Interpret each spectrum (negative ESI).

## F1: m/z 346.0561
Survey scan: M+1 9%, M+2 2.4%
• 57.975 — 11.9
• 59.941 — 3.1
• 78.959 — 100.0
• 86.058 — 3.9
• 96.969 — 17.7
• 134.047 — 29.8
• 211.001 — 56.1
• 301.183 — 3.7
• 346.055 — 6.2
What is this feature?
Peaks explained: 211.001 C5H8O7P-, 134.047 C5H4N5-, 96.969 H2O4P-, 78.959 O3P-. Composition C10H13N5O7P-; not identified further. Class: Purine nucleotides. Confidence 1.00. RT = 2.7 min Energy setting: 35.

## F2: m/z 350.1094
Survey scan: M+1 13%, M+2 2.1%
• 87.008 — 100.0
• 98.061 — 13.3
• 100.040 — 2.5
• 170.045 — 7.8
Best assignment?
Fragment formulas: 170.045 C7H8NO4-, 98.061 C5H8NO-, 87.008 C3H3O3-. C13H20NO10-; most likely C13H21NO10 as [M-H]-. No structure assigned. Class: Organooxygen compounds. Confidence 0.96. RT = 2.8 min Energy setting: 35.
Chance of each structure for C13H21NO10 [M-H]-: N-Acetyl-9-O-acetylneuraminic acid, CC(=O)NC1C(O)CC(O)(C(=O)O)OC1C(O)C(O)COC(C)=O 47% | 7-O-Acetyl-N-acetylneuraminic acid, CC(=O)NC1C(O)CC(O)(C(=O)O)OC1C(OC(C)=O)C(O)CO 10% | CC(=O)NC(C(O)CC(=O)C(=O)O)C(O)C(O)C(O)COC(C)=O 5% | CC(=O)NC1C(O)CC(O)(C(=O)O)OC1C(O)C(CO)OC(C)=O 4% | CC(=O)NC1C(OC(C)=O)CC(O)(C(=O)O)OC1C(O)C(O)CO 3% | other 31%

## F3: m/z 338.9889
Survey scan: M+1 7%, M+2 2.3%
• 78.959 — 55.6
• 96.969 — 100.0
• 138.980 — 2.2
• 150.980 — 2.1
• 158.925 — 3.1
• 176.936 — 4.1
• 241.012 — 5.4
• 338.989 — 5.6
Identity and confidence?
C6H13O12P2-; most likely C6H14O12P2 as [M-H]-. No structure assigned. Class: Organooxygen compounds. Confidence 0.99. RT = 2.8 min Energy setting: 35.
Chance of each structure for C6H14O12P2 [M-H]-: Fosfructose, O=P(O)(O)OCC1OC(O)(COP(=O)(O)O)C(O)C1O 30% | 1,6-di-O-phosphono-fructose, O=C(COP(=O)(O)O)C(O)C(O)C(O)COP(=O)(O)O 14% | Fructose 2,6-bisphosphate, O=P(O)(O)OCC1OC(CO)(OP(=O)(O)O)C(O)C1O 13% | other 43%

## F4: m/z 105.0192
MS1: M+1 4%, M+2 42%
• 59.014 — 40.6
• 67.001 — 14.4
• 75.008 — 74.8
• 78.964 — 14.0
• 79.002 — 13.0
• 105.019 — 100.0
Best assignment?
Peaks explained: 75.008 C2H3O3-, 59.014 C2H3O2-. Composition C3H5O4-; not identified further. Confidence 0.92. RT = 2.8 min Energy setting: 35.

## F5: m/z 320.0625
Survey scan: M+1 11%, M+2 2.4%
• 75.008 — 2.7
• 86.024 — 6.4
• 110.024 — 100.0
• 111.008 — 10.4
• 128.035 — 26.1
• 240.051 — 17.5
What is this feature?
Main product ions: 128.035 C5H6NO3-, 110.024 C5H4NO2-. C11H14NO10-; most likely C11H15NO10 as [M-H]-. No structure assigned. Class: Carboxylic acids and derivatives. Confidence 1.00. RT = 2.8 min Energy setting: 35.
Chance of each structure for C11H15NO10 [M-H]-: O=C(O)CCC(NC(=O)CC(O)(CC(=O)O)C(=O)O)C(=O)O 47% | O=C(O)CCC(NC(=O)C(O)(CC(=O)O)CC(=O)O)C(=O)O 30% | other 23%

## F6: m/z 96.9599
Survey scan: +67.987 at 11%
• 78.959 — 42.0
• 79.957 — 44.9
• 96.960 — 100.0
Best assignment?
Composition HO4S-; not identified further. Possibly formed in the source. Confidence 0.91. RT = 2.8 min Energy setting: 35.

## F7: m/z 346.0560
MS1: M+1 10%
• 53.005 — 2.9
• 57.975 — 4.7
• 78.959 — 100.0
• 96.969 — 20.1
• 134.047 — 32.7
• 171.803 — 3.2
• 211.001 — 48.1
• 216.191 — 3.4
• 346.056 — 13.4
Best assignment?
Peaks explained: 134.047 C5H4N5-, 78.959 O3P-. Composition C10H13N5O7P-; not identified further. Class: Purine nucleotides. Confidence 1.00. RT = 2.8 min Energy setting: 35.

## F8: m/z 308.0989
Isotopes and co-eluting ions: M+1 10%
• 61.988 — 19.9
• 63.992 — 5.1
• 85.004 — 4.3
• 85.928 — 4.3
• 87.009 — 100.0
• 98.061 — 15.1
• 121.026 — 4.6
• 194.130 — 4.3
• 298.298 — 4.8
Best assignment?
Peaks explained: 98.061 C5H8NO-, 87.009 C3H3O3-. Composition C11H18NO9-; not identified further. Class: Organooxygen compounds. Confidence 1.00. RT = 2.8 min Energy setting: 35.

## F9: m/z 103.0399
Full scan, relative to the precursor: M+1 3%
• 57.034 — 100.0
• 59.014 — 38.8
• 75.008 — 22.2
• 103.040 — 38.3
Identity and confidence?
Fragment formulas: 75.008 C2H3O3-, 59.014 C2H3O2-, 57.034 C3H5O-. Composition C4H7O3-; not identified further. Confidence 0.99. RT = 2.9 min Energy setting: 35.

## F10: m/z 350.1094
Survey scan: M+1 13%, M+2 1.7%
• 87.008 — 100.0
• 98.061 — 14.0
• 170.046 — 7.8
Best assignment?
Peaks explained: 170.046 C7H8NO4-, 98.061 C5H8NO-, 87.008 C3H3O3-. C13H20NO10-; most likely C13H21NO10 as [M-H]-. No structure assigned. Class: Organooxygen compounds. Confidence 0.96. RT = 2.9 min Energy setting: 35.
Chance of each structure for C13H21NO10 [M-H]-: N-Acetyl-9-O-acetylneuraminic acid, CC(=O)NC1C(O)CC(O)(C(=O)O)OC1C(O)C(O)COC(C)=O 47% | 7-O-Acetyl-N-acetylneuraminic acid, CC(=O)NC1C(O)CC(O)(C(=O)O)OC1C(OC(C)=O)C(O)CO 10% | CC(=O)NC(C(O)CC(=O)C(=O)O)C(O)C(O)C(O)COC(C)=O 5% | CC(=O)NC1C(O)CC(O)(C(=O)O)OC1C(O)C(CO)OC(C)=O 4% | CC(=O)NC1C(OC(C)=O)CC(O)(C(=O)O)OC1C(O)C(O)CO 3% | other 31%

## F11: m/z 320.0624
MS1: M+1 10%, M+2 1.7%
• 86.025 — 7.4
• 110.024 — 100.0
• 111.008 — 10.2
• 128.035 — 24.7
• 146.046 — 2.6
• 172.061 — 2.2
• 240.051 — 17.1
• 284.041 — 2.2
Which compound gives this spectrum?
Fragments: 240.051 C10H10NO6-, 128.035 C5H6NO3-, 111.008 C5H3O3-, 110.024 C5H4NO2-, 86.025 C3H4NO2-. C11H14NO10-; most likely C11H15NO10 as [M-H]-. No structure assigned. Class: Carboxylic acids and derivatives. Confidence 1.00. RT = 2.9 min Energy setting: 35.
Chance of each structure for C11H15NO10 [M-H]-: O=C(O)CCC(NC(=O)CC(O)(CC(=O)O)C(=O)O)C(=O)O 47% | O=C(O)CCC(NC(=O)C(O)(CC(=O)O)CC(=O)O)C(=O)O 30% | other 23%

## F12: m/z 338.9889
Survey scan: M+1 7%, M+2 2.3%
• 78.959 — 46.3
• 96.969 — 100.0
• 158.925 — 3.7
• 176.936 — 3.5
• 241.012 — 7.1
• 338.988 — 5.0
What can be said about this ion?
Assigned ions: 241.012 C6H10O8P-, 96.969 H2O4P-, 78.959 O3P-. C6H13O12P2-; most likely C6H14O12P2 as [M-H]-. No structure assigned. Class: Organooxygen compounds. Confidence 0.99. RT = 2.9 min Energy setting: 35.
Chance of each structure for C6H14O12P2 [M-H]-: Fosfructose, O=P(O)(O)OCC1OC(O)(COP(=O)(O)O)C(O)C1O 30% | 1,6-di-O-phosphono-fructose, O=C(COP(=O)(O)O)C(O)C(O)C(O)COP(=O)(O)O 14% | Fructose 2,6-bisphosphate, O=P(O)(O)OCC1OC(CO)(OP(=O)(O)O)C(O)C1O 13% | other 43%

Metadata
Organism or sample type: Homo sapiens
Instrument: Thermo Fusion Tribrid Orbitrap
Study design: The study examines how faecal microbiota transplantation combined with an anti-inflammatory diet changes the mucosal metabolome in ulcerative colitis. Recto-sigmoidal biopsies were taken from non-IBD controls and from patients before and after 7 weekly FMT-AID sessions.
Treatment: none (non-IBD control)
Clinical group: non-IBD control
Material: colon biopsy
Sample metadata: sample source: Biopsy; factor: Control
Data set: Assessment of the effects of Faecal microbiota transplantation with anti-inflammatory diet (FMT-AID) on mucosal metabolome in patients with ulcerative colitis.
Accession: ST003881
